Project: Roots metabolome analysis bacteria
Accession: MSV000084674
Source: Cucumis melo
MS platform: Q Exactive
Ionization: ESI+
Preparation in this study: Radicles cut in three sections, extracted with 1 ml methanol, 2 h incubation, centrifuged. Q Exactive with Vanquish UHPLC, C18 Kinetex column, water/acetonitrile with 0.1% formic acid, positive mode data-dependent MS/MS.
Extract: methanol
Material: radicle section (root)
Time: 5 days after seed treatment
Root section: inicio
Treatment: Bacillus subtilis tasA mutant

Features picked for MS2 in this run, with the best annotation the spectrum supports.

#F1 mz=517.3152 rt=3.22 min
- 95.049 [5396] C6H7O+
- 97.065 [3813] C6H9O+
- 107.086 [3594] C8H11+
- 109.101 [2629] C8H13+
- 111.080 [10000] C7H11O+
- 113.060 [8462] C6H9O2+
- 123.080 [8579] C8H11O+
- 135.080 [4109] C9H11O+
- 137.096 [3875] C9H13O+
- 139.075 [5723] C8H11O2+
- 145.101 [2710] C11H13+
- 147.117 [3101] C11H15+
- 157.101 [2510] C12H13+
- 159.117 [5303] C12H15+
- 165.091 [4043] C10H13O2+
- 179.106 [4521] C11H15O2+
- 183.117 [2452] C14H15+
- 187.112 [3125] C13H15O+
- 189.127 [4182] C13H17O+
- 369.206 [3213] C23H29O4+
- 387.217 [2444] C23H31O5+
- 481.293 [6636] C30H41O5+ (2 H2O lost)
ID: Ion C30H45O7+, likely [M+H]+ of C30H44O7; structure open. Likely class: Steroids and steroid derivatives. Estimated probability 0.76.
Candidates for C30H44O7 [M+H]+, with the chance of each: Cucurbitacin D, CC(C)(O)C=CC(=O)C(C)(O)C1C(O)CC2(C)C3CC=C4C(CC(O)C(=O)C4(C)C)C3(C)C(=O)CC12C 28%; not listed 72%

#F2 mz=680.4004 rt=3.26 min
- 81.070 [2817] C6H9+
- 107.085 [1624] C8H11+
- 123.080 [2123] C8H11O+
- 135.080 [1802] C9H11O+
- 137.096 [1665] C9H13O+
- 145.101 [4951] C11H13+
- 147.117 [4346] C11H15+
- 149.096 [2367] C10H13O+
- 171.117 [2129] C13H15+
- 189.127 [4697] C13H17O+
- 199.148 [1676] C15H19+
- 265.195 [1644] C20H25+
- 307.205 [3835] C22H27O+
- 325.216 [10000] C22H29O2+
- 343.227 [4712] C22H31O3+
- 349.216 [1719] C24H29O2+
- 367.227 [4299] C24H31O3+
- 385.237 [3147] C24H33O4+
- 423.289 [1786] C28H39O3+
- 441.300 [1997] C28H41O4+
- 465.299 [3208]
- 483.310 [6978] C30H43O5+
ID: Ion C36H58NO11+, likely [M+NH4]+ of C36H54O11; structure open. Likely class: Steroids and steroid derivatives. Estimated probability 0.94.

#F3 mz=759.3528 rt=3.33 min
- 89.107 [526]
- 95.065 [587]
- 195.051 [587]
- 351.141 [2362] C16H24NaO7+
- 484.299 [796]
- 585.055 [623]
- 683.342 [10000]
- 699.338 [660]
ID: Ion C38H56NaO14+, likely [M+Na]+ of C38H56O14; structure open. Likely class: Steroids and steroid derivatives. Estimated probability 0.97.
Candidates for C38H56O14 [M+Na]+, with the chance of each: CC(=O)OC(C)(C)C=CC(=O)C(C)(O)C1C(O)CC2(C)C3CC=C4C(CC(OC5OC(CO)C(O)C(O)C5O)C(=O)C4(C)C)C3(CO)C(=O)CC12C 6%; CC(C)(C=CC(=O)C(C)(O)C1C(O)CC2(C)C3CC=C4C(CC(OC5OC(CO)C(O)C(O)C5O)C(=O)C4(C)C)C3(C)C(=O)CC12C)OC(=O)CO (in silico) 4%; not listed 90%

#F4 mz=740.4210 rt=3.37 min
- 95.049 [2429] C6H7O+
- 97.065 [2334] C6H9O+
- 107.085 [1300] C8H11+
- 109.101 [955] C8H13+
- 111.080 [1814] C7H11O+
- 123.080 [1130] C8H11O+
- 135.080 [853] C9H11O+
- 137.096 [3003] C9H13O+
- 139.075 [1011] C8H11O2+
- 147.117 [1084] C11H15+
- 149.096 [1318] C10H13O+
- 151.112 [1287] C10H15O+
- 159.117 [1327] C12H15+
- 161.096 [1625] C11H13O+
- 171.117 [1392] C13H15+
- 189.127 [1219] C13H17O+
- 309.220 [909] C22H29O+
- 327.231 [1298] C22H31O2+
- 447.289 [2446]
- 465.299 [4504]
- 483.310 [10000] C30H43O5+
- 501.321 [2197] C30H45O6+
ID: Ion C38H62NO13+, likely [M+NH4]+ of C38H58O13; structure open. Likely class: Steroids and steroid derivatives. Estimated probability 0.99.
Candidates for C38H58O13 [M+NH4]+, with the chance of each: CC(=O)OC(C)(C)C=CC(=O)C(C)(O)C1C(O)CC2(C)C3CC=C4C(CC(OC5OC(CO)C(O)C(O)C5O)C(O)C4(C)C)C3(C)C(=O)CC12C 20%; not listed 80%

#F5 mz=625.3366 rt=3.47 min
- 95.049 [10000] C6H7O+
- 97.065 [3860] C6H9O+
- 105.070 [1649] C8H9+
- 107.085 [2216] C8H11+
- 111.080 [2166] C7H11O+
- 119.085 [1724] C9H11+
- 123.080 [2634] C8H11O+
- 133.101 [1974] C10H13+
- 135.080 [3892] C9H11O+
- 137.096 [1593] C9H13O+
- 149.096 [2433] C10H13O+
- 159.117 [2529] C12H15+
- 161.096 [3293] C11H13O+
- 171.117 [1892] C13H15+
- 175.112 [2827] C12H15O+
- 177.127 [2373] C12H17O+
- 187.112 [2502] C13H15O+
- 189.127 [2004] C13H17O+
- 325.215 [1840] C22H29O2+
- 463.283 [2312] C30H39O4+
- 559.305 [1995] C35H43O6+ (CH6O3 lost)
- 625.337 [8877] C36H49O9+ precursor
ID: Ion formula C36H49O9+; adduct and structure open. Estimated probability 0.91.

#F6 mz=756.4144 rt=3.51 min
- 95.049 [2206] C6H7O+
- 97.065 [1412] C6H9O+
- 111.080 [1581] C7H11O+
- 123.080 [612] C8H11O+
- 133.101 [649] C10H13+
- 137.096 [728] C9H13O+
- 139.075 [642] C8H11O2+
- 145.101 [734] C11H13+
- 147.117 [701] C11H15+
- 151.112 [680] C10H15O+
- 159.117 [700] C12H15+
- 161.096 [1559] C11H13O+
- 175.112 [867] C12H15O+
- 184.073 [941]
- 187.112 [721] C13H15O+
- 189.127 [1608] C13H17O+
- 265.195 [668]
- 421.273 [810]
- 445.271 [660]
- 463.284 [3560]
- 481.295 [10000]
- 499.304 [3091] C30H43O6+
ID: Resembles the [M+NH4]+ spectrum of Cucurbitacin B 2-O-beta-D-glucoside (CC(=O)OC(C)(C)C=CC(=O)C(C)(O)C1C(O)CC2(C)C3CC=C4C(CC(OC5OC(CO)C(O)C(O)C5O)C(=O)C4(C)C)C3(C)C(=O)CC12C, m/z 738.4059); the precursor differs by +H2O. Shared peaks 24, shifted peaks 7. That gives C38H62NO14+. The formula is firmer than the structure.

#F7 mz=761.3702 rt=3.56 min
- 129.003 [422] CH5O7+
- 196.214 [388]
- 351.142 [966]
- 369.152 [515] C16H26NaO8+
- 533.153 [479]
- 560.265 [528]
- 683.343 [2786]
- 701.351 [10000] C36H54NaO12+ (C2H4O2 lost)
- 761.369 [6904] C38H58NaO14+ precursor
ID: Ion C38H58NaO14+, likely [M+Na]+ of C38H58O14; structure open. Likely class: Steroids and steroid derivatives. Estimated probability 0.98.
Candidates for C38H58O14 [M+Na]+, with the chance of each: CC(=O)OC(C)(C)C=CC(=O)C(C)(O)C1C(O)CC2(C)C3C(O)C=C4C(CC(OC5OC(CO)C(O)C(O)C5O)C(O)C4(C)C)C3(C)C(=O)CC12C (in silico) 10%; not listed 90%

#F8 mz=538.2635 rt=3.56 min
- 85.028 [2959] C4H5O2+
- 97.028 [2673] C5H5O2+
- 102.000 [366]
- 115.039 [1180] C5H7O3+
- 127.039 [1396] C6H7O3+
- 133.050 [1053] C5H9O4+
- 145.050 [1973] C6H9O4+
- 167.085 [6309] C13H11+
- 209.132 [10000] C16H17+
- 233.132 [381]
- 249.126 [551]
- 287.143 [399]
ID: Ion C27H40NO10+, likely [M+NH4]+ of C27H36O10; structure open. Estimated probability 0.91.

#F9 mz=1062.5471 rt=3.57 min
- 85.028 [6001] C4H5O2+
- 85.065 [1407] C5H9O+
- 87.008 [2101] C3H3O3+
- 97.028 [2563] C5H5O2+
- 105.018 [10000] C3H5O4+
- 109.028 [2534] C6H5O2+
- 109.101 [1742] C8H13+
- 127.039 [9805] C6H7O3+
- 135.117 [742] C10H15+
- 145.049 [2458] C6H9O4+
- 159.029 [721] C6H7O5+
- 175.149 [1354] C13H19+
- 179.143 [1614] C12H19O+
- 189.163 [739] C14H21+
- 221.154 [2405] C14H21O2+
- 231.050 [5640] C9H11O7+
- 249.060 [2200] C9H13O8+
- 355.263 [4077] C24H35O2+
- 373.275 [4409] C24H37O3+
- 393.102 [2134] C15H21O12+
- 419.329 [2079] C30H43O+
- 437.338 [2461]
ID: Ion C51H84NO22+, likely [M+NH4]+ of C51H80O22; structure open. Likely class: Prenol lipids. Estimated probability 0.98.

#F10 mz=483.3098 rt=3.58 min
- 95.049 [6245] C6H7O+
- 97.065 [4221] C6H9O+
- 107.085 [2156] C8H11+
- 111.080 [6216] C7H11O+
- 119.086 [2360] C9H11+
- 121.101 [2627] C9H13+
- 123.080 [3984] C8H11O+
- 133.101 [2654] C10H13+
- 137.096 [2529] C9H13O+
- 139.075 [5132] C8H11O2+
- 147.117 [1970] C11H15+
- 159.117 [3083] C12H15+
- 161.095 [2084] C11H13O+
- 163.112 [1848]
- 171.116 [1965] C13H15+
- 175.111 [2166] C12H15O+
- 187.112 [2527] C13H15O+
- 189.127 [1873] C13H17O+
- 285.186 [2185]
- 447.289 [2268] C30H39O3+ (2 H2O lost)
- 465.298 [3860] C30H41O4+ (H2O lost)
- 483.309 [10000] C30H43O5+ precursor
ID: Level 3: related to the [M+H-H2O]+ ion of Cucurbitacin D, CC(C)(O)C=CC(=O)C(C)(O)C1C(O)CC2(C)C3CC=C4C(CC(O)C(=O)C4(C)C)C3(C)C(=O)CC12C, with -O (-15.9949 Da). (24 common, 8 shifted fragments) Ion formula C30H43O5+. The link is tentative.

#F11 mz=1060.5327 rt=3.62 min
- 85.028 [5537] C4H5O2+
- 87.008 [2175] C3H3O3+
- 97.028 [2473] C5H5O2+
- 105.018 [10000] C3H5O4+
- 109.029 [2339] C6H5O2+
- 127.039 [9019] C6H7O3+
- 145.049 [2644] C6H9O4+
- 161.132 [716] C12H17+
- 189.163 [983] C14H21+
- 213.039 [703] C9H9O6+
- 217.159 [2415] C15H21O+
- 219.138 [2393] C14H19O2+
- 231.050 [6162] C9H11O7+
- 249.059 [3193] C9H13O8+
- 253.071 [713] C12H13O6+
- 333.259 [827] C25H33+
- 351.269 [4490] C25H35O+
- 353.246 [1735] C24H33O2+
- 369.279 [2306] C25H37O2+
- 371.258 [1932] C24H35O3+
- 393.103 [764] C15H21O12+
- 417.316 [958] C30H41O+
ID: Ion C51H82NO22+, likely [M+NH4]+ of C51H78O22; structure open. Estimated probability 0.92.

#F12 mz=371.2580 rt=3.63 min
- 85.065 [2079] C5H9O+
- 95.085 [3560] C7H11+
- 107.086 [1318] C8H11+
- 121.101 [1886] C9H13+
- 123.080 [1628] C8H11O+
- 135.117 [1046] C10H15+
- 137.096 [10000] C9H13O+
- 159.117 [2529] C12H15+
- 161.133 [1385] C12H17+
- 163.112 [1843] C11H15O+
- 165.091 [2964] C10H13O2+
- 171.116 [1331] C13H15+
- 173.132 [1324] C13H17+
- 177.127 [2729] C12H17O+
- 181.122 [1746] C11H17O2+
- 205.158 [1991] C14H21O+
- 221.154 [1141] C14H21O2+
- 323.236 [2729] C23H31O+ (CH4O2 lost)
- 335.237 [1162] C24H31O+ (2 H2O lost)
- 341.247 [2671] C23H33O2+ (CH2O lost)
- 353.247 [2903] C24H33O2+ (H2O lost)
- 371.258 [3994] C24H35O3+ precursor
ID: Ion formula C24H35O3+; adduct and structure open. Likely class: Steroids and steroid derivatives. Estimated probability 1.00.

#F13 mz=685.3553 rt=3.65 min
- 131.162 [315]
- 165.105 [348]
- 351.142 [2688] C16H24NaO7+
- 440.878 [396]
- 587.281 [8682] C30H44NaO10+ (C6H10O lost)
- 685.356 [10000] C36H54NaO11+ precursor
ID: Ion formula C36H54NaO11+; adduct and structure open. Estimated probability 0.96.

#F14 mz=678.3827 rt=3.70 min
- 95.049 [2435] C6H7O+
- 97.065 [1289] C6H9O+
- 111.080 [1390] C7H11O+
- 123.080 [2017] C8H11O+
- 139.075 [869] C8H11O2+
- 145.101 [789] C11H13+
- 147.117 [1213] C11H15+
- 149.096 [779] C10H13O+
- 159.117 [798] C12H15+
- 161.096 [1285] C11H13O+
- 161.133 [955]
- 171.117 [1096] C13H15+
- 175.112 [1354] C12H15O+
- 187.112 [908] C13H15O+
- 189.128 [1970] C13H17O+
- 199.148 [724] C15H19+
- 241.158 [887] C17H21O+
- 421.273 [1803]
- 439.284 [1277]
- 463.284 [3962]
- 481.295 [10000] C30H41O5+
- 499.304 [1252] C30H43O6+
ID: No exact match. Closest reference: arvenin III, CC(C)(O)C=CC(=O)C(C)(O)C1C(O)CC2(C)C3CC=C4C(CC(OC5OC(CO)C(O)C(O)C5O)C(=O)C4(C)C)C3(C)C(=O)CC12C ([M+NH4]+ 696.3954), shifted by -18.0106 (-H2O). (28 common, 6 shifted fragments) Ion formula C36H56NO11+. The link is tentative.

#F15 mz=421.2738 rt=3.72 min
- 93.070 [291] C7H9+
- 95.049 [1553] C6H7O+
- 105.070 [526] C8H9+
- 107.085 [569] C8H11+
- 111.080 [285] C7H11O+
- 119.085 [679] C9H11+
- 121.101 [605] C9H13+
- 133.101 [709] C10H13+
- 145.101 [1414] C11H13+
- 147.117 [1398] C11H15+
- 157.101 [994] C12H13+
- 159.117 [842] C12H15+
- 161.096 [671] C11H13O+
- 161.133 [334] C12H17+
- 171.116 [329] C13H15+
- 197.133 [648] C15H17+
- 199.148 [849] C15H19+
- 223.148 [646] C17H19+
- 249.164 [335] C19H21+
- 261.163 [317] C20H21+
- 403.262 [1353] C28H35O2+ (H2O lost)
- 421.273 [10000] C28H37O3+ precursor
ID: Ion formula C28H37O3+; adduct and structure open. Estimated probability 0.99. May be an in-source fragment of F14.

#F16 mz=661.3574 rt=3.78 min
- 85.029 [1562] C4H5O2+
- 107.085 [940] C8H11+
- 111.080 [10000] C7H11O+
- 123.080 [2698] C8H11O+
- 135.080 [1288] C9H11O+
- 137.096 [1270] C9H13O+
- 139.075 [3386] C8H11O2+
- 145.101 [1322] C11H13+
- 147.116 [1527] C11H15+
- 159.117 [1541] C12H15+
- 165.091 [1490] C10H13O2+
- 171.117 [1013] C13H15+
- 175.112 [925] C12H15O+
- 183.116 [1266] C14H15+
- 187.112 [1556] C13H15O+
- 189.127 [2483] C13H17O+
- 223.148 [1159] C17H19+
- 323.201 [598] C22H27O2+
- 369.207 [1755] C23H29O4+
- 387.218 [587]
- 463.283 [1198] C30H39O4+
- 481.295 [2129] C30H41O5+
ID: Ion formula C36H53O11+; adduct and structure open. Likely class: Steroids and steroid derivatives. Estimated probability 1.00.

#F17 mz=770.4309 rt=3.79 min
- 85.065 [471] C5H9O+
- 107.085 [561] C8H11+
- 111.080 [2441] C7H11O+
- 123.080 [418] C8H11O+
- 135.080 [1766] C9H11O+
- 139.075 [1439] C8H11O2+
- 143.107 [1198] C8H15O2+
- 147.117 [1622] C11H15+
- 165.091 [515] C10H13O2+
- 187.112 [1019] C13H15O+
- 189.127 [2069] C13H17O+
- 263.179 [910] C20H23+
- 279.172 [357]
- 281.190 [1119] C20H25O+
- 283.169 [360]
- 323.199 [991]
- 369.207 [498] C23H29O4+
- 387.215 [491] C23H31O5+
- 403.262 [458] C28H35O2+
- 463.285 [1052]
- 481.294 [3333]
- 499.305 [10000] C30H43O6+
ID: Ion C39H64NO14+, likely [M+NH4]+ of C39H60O14; structure open. Likely class: Steroids and steroid derivatives. Estimated probability 0.96.

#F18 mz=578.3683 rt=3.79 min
- 83.085 [3779]
- 95.049 [2465] C6H7O+
- 95.085 [1212] C7H11+
- 97.065 [3899] C6H9O+
- 107.085 [1974] C8H11+
- 109.101 [2289] C8H13+
- 111.081 [4971] C7H11O+
- 119.086 [2125] C9H11+
- 123.080 [1227] C8H11O+
- 137.096 [3613] C9H13O+
- 139.075 [2395] C8H11O2+
- 151.112 [2272] C10H15O+
- 159.117 [2202] C12H15+
- 165.091 [1257]
- 171.117 [2347] C13H15+
- 325.215 [1691]
- 343.227 [1214]
- 385.238 [3999]
- 447.291 [2634] C30H39O3+
- 465.299 [3264] C30H41O4+
- 483.309 [10000] C30H43O5+ (C2H9NO3 lost)
- 501.319 [4092] C30H45O6+ (C2H7NO2 lost)
ID: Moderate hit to Cucurbitacin q1, CC(=O)OC(C)(C)C=CC(=O)C(C)(O)C1C(O)CC2(C)C3CC=C4C(CC(O)C(O)C4(C)C)C3(C)C(=O)CC12C; C32H48O8 as [M+NH4]+. The formula is firmer than the structure. (Lipids and lipid-like molecules > Steroids and steroid derivatives)

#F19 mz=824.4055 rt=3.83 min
- 85.028 [1472] C4H5O2+
- 95.049 [2281] C6H7O+
- 97.028 [958] C5H5O2+
- 97.065 [1172] C6H9O+
- 105.018 [445] C3H5O4+
- 107.086 [476] C8H11+
- 109.029 [519] C6H5O2+
- 111.080 [927] C7H11O+
- 127.039 [1196] C6H7O3+
- 145.049 [406] C6H9O4+
- 145.101 [529] C11H13+
- 159.117 [552] C12H15+
- 161.096 [1786] C11H13O+
- 189.128 [535] C13H17O+
- 231.101 [593] C14H15O3+
- 307.206 [454] C22H27O+
- 325.215 [481] C22H29O2+
- 421.272 [1111] C28H37O3+
- 445.274 [560] C30H37O3+
- 463.283 [4336] C30H39O4+
- 481.294 [10000] C30H41O5+
- 499.302 [1831]
ID: Ion C41H62NO16+, likely [M+NH4]+ of C41H58O16; structure open. Likely class: Steroids and steroid derivatives. Estimated probability 0.97.
Candidates for C41H58O16 [M+NH4]+, with the chance of each: CC(=O)OC(C)(C)C=CC(=O)C(C)(O)C1C(O)CC2(C)C3CC=C4C(CC(OC5OC(COC(=O)CC(=O)O)C(O)C(O)C5O)C(=O)C4(C)C)C3(C)C(=O)CC12C (in silico) 21%; not listed 79%

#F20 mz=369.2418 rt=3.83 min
- 83.049 [1534] C5H7O+
- 107.085 [428] C8H11+
- 119.085 [421] C9H11+
- 121.101 [717] C9H13+
- 123.080 [2281] C8H11O+
- 125.096 [473] C8H13O+
- 133.101 [511] C10H13+
- 137.096 [833] C9H13O+
- 159.117 [590] C12H15+
- 163.111 [429] C11H15O+
- 171.117 [410] C13H15+
- 173.133 [523] C13H17+
- 185.132 [517] C14H17+
- 187.148 [487] C14H19+
- 203.143 [599] C14H19O+
- 215.143 [547] C15H19O+
- 269.189 [572] C19H25O+
- 299.237 [741] C21H31O+ (C3H2O2 lost)
- 309.220 [699] C22H29O+ (C2H4O2 lost)
- 327.231 [10000] C22H31O2+ (C2H2O lost)
- 351.232 [789] C24H31O2+ (H2O lost)
- 369.242 [2529] C24H33O3+ precursor
ID: Ion formula C24H33O3+; adduct and structure open. Likely class: Steroids and steroid derivatives. Estimated probability 1.00.

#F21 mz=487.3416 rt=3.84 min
- 83.049 [2292] C5H7O+
- 107.085 [4758] C8H11+
- 109.101 [8623] C8H13+
- 121.101 [2345] C9H13+
- 123.080 [2178] C8H11O+
- 133.101 [1942] C10H13+
- 135.116 [2568] C10H15+
- 145.101 [1945] C11H13+
- 149.096 [1962] C10H13O+
- 159.116 [3818] C12H15+
- 173.133 [2236] C13H17+
- 177.127 [2905] C12H17O+
- 215.143 [2246] C15H19O+
- 233.153 [2428] C15H21O2+
- 243.175 [2603] C17H23O+
- 327.232 [10000] C22H31O2+
- 339.232 [3401] C23H31O2+
- 369.242 [6069] C24H33O3+
- 439.316 [3083]
- 451.321 [2905] C30H43O3+ (2 H2O lost)
- 469.331 [4692] C30H45O4+ (H2O lost)
- 487.340 [2004] C30H47O5+ precursor
ID: Ion formula C30H47O5+; adduct and structure open. Estimated probability 1.00.

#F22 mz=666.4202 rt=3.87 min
- 83.049 [891] C5H7O+
- 83.086 [1033] C6H11+
- 107.085 [1294] C8H11+
- 109.101 [2644] C8H13+
- 121.101 [741] C9H13+
- 123.080 [781] C8H11O+
- 135.117 [699] C10H15+
- 159.117 [1095] C12H15+
- 173.132 [903] C13H17+
- 177.127 [944] C12H17O+
- 195.138 [1146] C12H19O2+
- 243.174 [940] C17H23O+
- 309.221 [853] C22H29O+
- 327.231 [8584] C22H31O2+
- 339.231 [1240] C23H31O2+
- 351.232 [1644] C24H31O2+
- 369.242 [10000] C24H33O3+
- 387.252 [1047] C24H35O4+
- 439.319 [2815] C29H43O3+
- 451.319 [2001]
- 469.330 [4028] C30H45O4+
- 487.342 [918] C30H47O5+
ID: Ion C36H60NO10+, likely [M+NH4]+ of C36H56O10; structure open. Estimated probability 0.92.

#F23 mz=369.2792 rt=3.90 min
- 81.070 [685] C6H9+
- 83.049 [541] C5H7O+
- 95.086 [617] C7H11+
- 105.070 [1439] C8H9+
- 107.085 [1609] C8H11+
- 119.085 [1199] C9H11+
- 121.101 [386]
- 133.101 [3970] C10H13+
- 135.117 [475] C10H15+
- 147.117 [405] C11H15+
- 159.117 [566] C12H15+
- 161.096 [634] C11H13O+
- 161.132 [1177] C12H17+
- 173.133 [622] C13H17+
- 175.110 [558]
- 175.147 [649] C13H19+
- 179.142 [2773] C12H19O+
- 189.164 [680] C14H21+
- 199.148 [595] C15H19+
- 217.159 [10000] C15H21O+
- 351.266 [483] C25H35O+ (H2O lost)
- 369.277 [536] C25H37O2+ precursor
ID: Formula only (level 4): ion C25H37O2+; adduct uncertain.

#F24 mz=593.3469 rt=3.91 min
- 97.028 [5430] C5H5O2+
- 107.085 [1858] C8H11+
- 109.101 [10000] C8H13+
- 121.101 [1357] C9H13+
- 133.101 [1614] C10H13+
- 135.080 [4958] C9H11O+
- 135.117 [1284] C10H15+
- 145.101 [1025] C11H13+
- 147.117 [1660] C11H15+
- 149.096 [3718] C10H13O+
- 159.117 [1527] C12H15+
- 161.096 [1346] C11H13O+
- 161.132 [1583] C12H17+
- 171.116 [1388] C13H15+
- 175.112 [2009] C12H15O+
- 189.127 [2375] C13H17O+
- 203.142 [1559] C14H19O+
- 319.225 [2006] C20H31O3+
- 325.216 [1952] C22H29O2+
- 367.225 [1387] C24H31O3+
- 467.314 [1454] C30H43O4+
- 563.335 [6650] C35H47O6+ (CH2O lost)
ID: Ion formula C36H49O7+; adduct and structure open. This ion alone may not settle the call. Estimated probability 0.96.

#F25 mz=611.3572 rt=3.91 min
- 83.049 [1985] C5H7O+
- 95.086 [1882] C7H11+
- 105.070 [2003] C8H9+
- 107.086 [2944] C8H11+
- 109.101 [10000] C8H13+
- 119.085 [1984] C9H11+
- 121.101 [2539] C9H13+
- 123.117 [1587] C9H15+
- 133.101 [1567] C10H13+
- 135.080 [4922] C9H11O+
- 147.117 [1936] C11H15+
- 149.096 [6680] C10H13O+
- 151.112 [1565] C10H15O+
- 159.117 [2380] C12H15+
- 161.096 [1724] C11H13O+
- 171.117 [2537] C13H15+
- 185.132 [1621] C14H17+
- 189.127 [2107] C13H17O+
- 449.307 [2896] C30H41O3+
- 467.314 [4622] C30H43O4+
- 545.326 [1797] C35H45O5+ (CH6O3 lost)
- 611.355 [2247] C36H51O8+ precursor
ID: Ion formula C36H51O8+; adduct and structure open. Estimated probability 0.97.
